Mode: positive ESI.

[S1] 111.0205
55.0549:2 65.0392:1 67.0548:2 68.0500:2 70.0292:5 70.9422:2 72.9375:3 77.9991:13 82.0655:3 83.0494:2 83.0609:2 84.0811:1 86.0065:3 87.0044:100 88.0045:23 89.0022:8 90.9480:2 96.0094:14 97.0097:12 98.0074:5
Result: Unknown. Eluted at 6.5 min.

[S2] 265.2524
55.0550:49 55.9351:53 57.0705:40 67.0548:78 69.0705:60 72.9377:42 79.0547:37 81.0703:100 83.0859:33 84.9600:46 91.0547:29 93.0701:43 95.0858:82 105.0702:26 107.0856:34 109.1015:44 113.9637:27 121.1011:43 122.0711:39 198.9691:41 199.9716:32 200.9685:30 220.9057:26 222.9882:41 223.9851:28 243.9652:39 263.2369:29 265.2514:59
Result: The ion is C18H33O+. Eluted at 6.5 min.

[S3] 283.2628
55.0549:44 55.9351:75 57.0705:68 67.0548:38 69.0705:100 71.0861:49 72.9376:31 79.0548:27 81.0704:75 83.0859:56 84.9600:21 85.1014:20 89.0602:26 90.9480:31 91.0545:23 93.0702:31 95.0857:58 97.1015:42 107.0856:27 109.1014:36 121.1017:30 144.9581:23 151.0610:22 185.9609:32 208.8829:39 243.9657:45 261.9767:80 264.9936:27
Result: The ion is C18H35O2+. Eluted at 6.6 min.

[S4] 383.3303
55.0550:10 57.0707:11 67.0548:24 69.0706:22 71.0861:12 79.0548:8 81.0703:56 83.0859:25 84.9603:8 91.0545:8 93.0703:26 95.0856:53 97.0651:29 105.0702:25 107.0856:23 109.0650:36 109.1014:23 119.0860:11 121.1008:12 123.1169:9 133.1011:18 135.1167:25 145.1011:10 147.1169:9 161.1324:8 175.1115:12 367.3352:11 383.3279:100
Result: Not annotated. Eluted at 6.6 min.

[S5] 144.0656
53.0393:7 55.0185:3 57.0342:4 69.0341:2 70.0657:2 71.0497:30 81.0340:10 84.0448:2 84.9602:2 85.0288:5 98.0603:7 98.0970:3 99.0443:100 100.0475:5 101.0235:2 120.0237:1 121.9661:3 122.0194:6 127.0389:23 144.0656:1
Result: The ion is C6H10NO3+. Eluted at 6.6 min.
Ranked candidates for C6H6O3 [M+NH4]+: 3-hydroxy-5-methylfuran-2-carbaldehyde, Cc1cc(O)c(C=O)o1, p=0.08 | 2-methyl-5-methylenefuran-3,4-dione, C=C1OC(C)C(=O)C1=O, p=0.07 | something else, p=0.85

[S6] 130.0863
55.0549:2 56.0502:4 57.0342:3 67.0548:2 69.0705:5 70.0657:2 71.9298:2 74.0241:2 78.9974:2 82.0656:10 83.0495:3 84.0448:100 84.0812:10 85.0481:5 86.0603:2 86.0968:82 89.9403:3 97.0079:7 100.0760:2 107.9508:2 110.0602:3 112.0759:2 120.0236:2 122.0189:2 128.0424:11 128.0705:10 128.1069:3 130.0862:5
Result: The ion is C6H12NO2+. Eluted at 6.6 min.

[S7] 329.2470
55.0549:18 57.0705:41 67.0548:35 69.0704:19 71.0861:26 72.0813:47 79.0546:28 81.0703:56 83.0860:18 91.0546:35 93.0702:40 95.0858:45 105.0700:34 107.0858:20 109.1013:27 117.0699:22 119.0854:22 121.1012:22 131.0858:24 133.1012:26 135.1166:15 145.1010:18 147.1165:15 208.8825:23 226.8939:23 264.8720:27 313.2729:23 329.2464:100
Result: The ion is C22H33O2+. Eluted at 6.7 min.

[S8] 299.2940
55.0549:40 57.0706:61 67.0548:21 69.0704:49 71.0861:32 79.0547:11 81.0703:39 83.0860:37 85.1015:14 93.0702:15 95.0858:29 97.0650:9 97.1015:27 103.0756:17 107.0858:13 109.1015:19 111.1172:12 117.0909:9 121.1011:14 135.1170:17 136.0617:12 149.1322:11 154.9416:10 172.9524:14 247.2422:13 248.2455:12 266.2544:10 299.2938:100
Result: Likely formula C19H38O2 ([M+H]+, ion C19H39O2+). Likely class: Fatty Acyls. Eluted at 6.8 min.

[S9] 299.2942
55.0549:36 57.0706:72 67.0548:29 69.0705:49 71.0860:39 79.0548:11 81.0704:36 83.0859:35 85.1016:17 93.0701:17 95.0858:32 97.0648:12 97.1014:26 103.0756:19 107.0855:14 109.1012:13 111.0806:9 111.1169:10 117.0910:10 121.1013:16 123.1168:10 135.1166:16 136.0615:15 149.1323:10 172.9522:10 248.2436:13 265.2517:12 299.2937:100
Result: Likely formula C19H38O2 ([M+H]+, ion C19H39O2+). Likely class: Fatty Acyls. Eluted at 7.3 min.

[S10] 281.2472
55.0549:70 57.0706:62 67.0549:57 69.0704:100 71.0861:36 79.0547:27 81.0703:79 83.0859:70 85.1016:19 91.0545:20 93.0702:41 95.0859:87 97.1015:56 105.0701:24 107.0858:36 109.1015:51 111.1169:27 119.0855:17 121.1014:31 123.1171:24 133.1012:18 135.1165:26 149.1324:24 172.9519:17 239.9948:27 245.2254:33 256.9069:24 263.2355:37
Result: C18H32O2, [M+H]+: FA 18:2 or an isomer (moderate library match). (fatty acid). Eluted at 7.4 min.

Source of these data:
Source: Mus musculus
Mass spectrometer: Q Exactive Plus
Health: acute Chagas disease
Method: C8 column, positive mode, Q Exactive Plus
Treatment: infected, vehicle (water)
Time: 17 days after infection
Material: liver
Strain: C3H/HeJ
Dataset: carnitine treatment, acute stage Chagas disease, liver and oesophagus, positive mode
